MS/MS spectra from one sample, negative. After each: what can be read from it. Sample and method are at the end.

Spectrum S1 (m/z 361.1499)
++++ > 50 %: 59.0139 [C2H3O2-] | +++ 20–50 %: 57.0344 [C3H5O-] 87.0093 [C3H3O3-] 209.9977 219.1689
Interpretation: The ion is C16H25O9-. (p = 0.95). It comes off at 378 s. Energy setting: 30.

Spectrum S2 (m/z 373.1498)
++++ > 50 %: 59.0139 [C2H3O2-] | +++ 20–50 %: 87.0086 [C3H3O3-] 201.1023 | ++ 5–20 %: 102.8622
Interpretation: The ion is C17H25O9-. (p = 0.92). It comes off at 379 s. Energy setting: 30.

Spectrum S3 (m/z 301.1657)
++++ > 50 %: 59.0137 [C2H3O2-] | +++ 20–50 %: 87.0086 [C3H3O3-] 97.0663 [C6H9O-] 301.1656 [C15H25O6- (precursor)] | ++ 5–20 %: 62.9074 87.0451 [C4H7O2-] 88.1114 101.0325 199.9938
Interpretation: The ion is C15H25O6-. (p = 0.99). It comes off at 379 s. Energy setting: 30.

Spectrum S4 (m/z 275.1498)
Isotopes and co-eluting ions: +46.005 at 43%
++++ > 50 %: 59.0139 [C2H3O2-] 275.1512 [C13H23O6- (precursor)] | +++ 20–50 %: 87.0085 [C3H3O3-] 94.9861 149.8495 258.2437
Interpretation: The ion is C13H23O6-. (p = 0.94). It comes off at 379 s. Energy setting: 30.

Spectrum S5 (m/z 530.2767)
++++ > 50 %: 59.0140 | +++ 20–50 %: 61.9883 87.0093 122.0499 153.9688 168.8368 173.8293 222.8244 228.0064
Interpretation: No confident match or formula. It comes off at 379 s. Energy setting: 30.

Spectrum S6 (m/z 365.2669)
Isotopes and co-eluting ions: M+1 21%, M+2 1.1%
++++ > 50 %: 283.2643 [C18H35O2- (C2H3NaO2 lost)] | ++ 5–20 %: 59.0138 [C2H3O2-] 365.2675 [C20H38NaO4- (precursor)]
Interpretation: The ion is C20H38NaO4-. This ion alone may not settle the call. (p = 0.92). It comes off at 380 s. Energy setting: 30.

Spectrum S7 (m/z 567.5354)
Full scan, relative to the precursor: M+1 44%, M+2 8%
++++ > 50 %: 283.2644 [C18H35O2-] | ++ 5–20 %: 61.9885 284.2688 | + ≤ 5 %: 283.2236
Interpretation: The ion is C36H71O4-. (p = 1.00). It comes off at 380 s. Energy setting: 30.

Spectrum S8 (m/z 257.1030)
++++ > 50 %: 87.0088 [C3H3O3-] 153.0925 [C9H13O2-] 257.1040 [C12H17O6- (precursor)] | +++ 20–50 %: 56.0609 59.0142 [C2H3O2-] 83.0503 [C5H7O-]
Interpretation: The ion is C12H17O6-. (p = 0.90). It comes off at 380 s. Energy setting: 30.

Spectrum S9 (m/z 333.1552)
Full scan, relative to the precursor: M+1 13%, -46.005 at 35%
++++ > 50 %: 59.0139 [C2H3O2-] 87.0088 [C3H3O3-] | +++ 20–50 %: 95.0507 [C6H7O-] 113.0608 [C6H9O2-]
Interpretation: The ion is C15H25O8-. (p = 0.94). It comes off at 380 s. Energy setting: 30.

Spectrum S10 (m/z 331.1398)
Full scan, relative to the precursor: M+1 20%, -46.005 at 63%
++++ > 50 %: 59.0137 [C2H3O2-] | ++ 5–20 %: 87.0089 [C3H3O3-] 97.0660 [C6H9O-] 99.0444 [C5H7O2-] 271.1194 [C13H19O6- (C2H4O2 lost)] 299.8378
Interpretation: The ion is C15H23O8-. (p = 0.99). It comes off at 380 s. Energy setting: 30.

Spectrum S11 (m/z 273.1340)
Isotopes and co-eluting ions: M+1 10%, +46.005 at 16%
++++ > 50 %: 59.0139 [C2H3O2-] 213.0770 [C10H13O5- (C3H8O lost)] 273.1355 [C13H21O6- (precursor)] | +++ 20–50 %: 87.0088 [C3H3O3-] | ++ 5–20 %: 57.0344 [C3H5O-] 142.8176 169.0878 [C9H13O3-] 179.1012 269.7500
Interpretation: The ion is C13H21O6-. (p = 1.00). It comes off at 380 s. Energy setting: 30.

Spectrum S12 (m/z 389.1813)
++++ > 50 %: 59.0138 [C2H3O2-] | ++ 5–20 %: 87.0090 [C3H3O3-] 120.0687 193.0893 248.2561
Interpretation: The ion is C18H29O9-. (p = 0.96). It comes off at 380 s. Energy setting: 30.

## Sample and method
Sample origin: Caenorhabditis elegans
Mass spectrometer: Thermo Orbitrap ID-X Tribrid
This injection: time: day 1 adult; method: negative mode lipidomics, C18; genotype: osm-8(dr170) mutant; medium: NGM plates with OP50, 51 mM NaCl; material: whole worms (day 1 adults); sample source: C.Elegans tissue
Study: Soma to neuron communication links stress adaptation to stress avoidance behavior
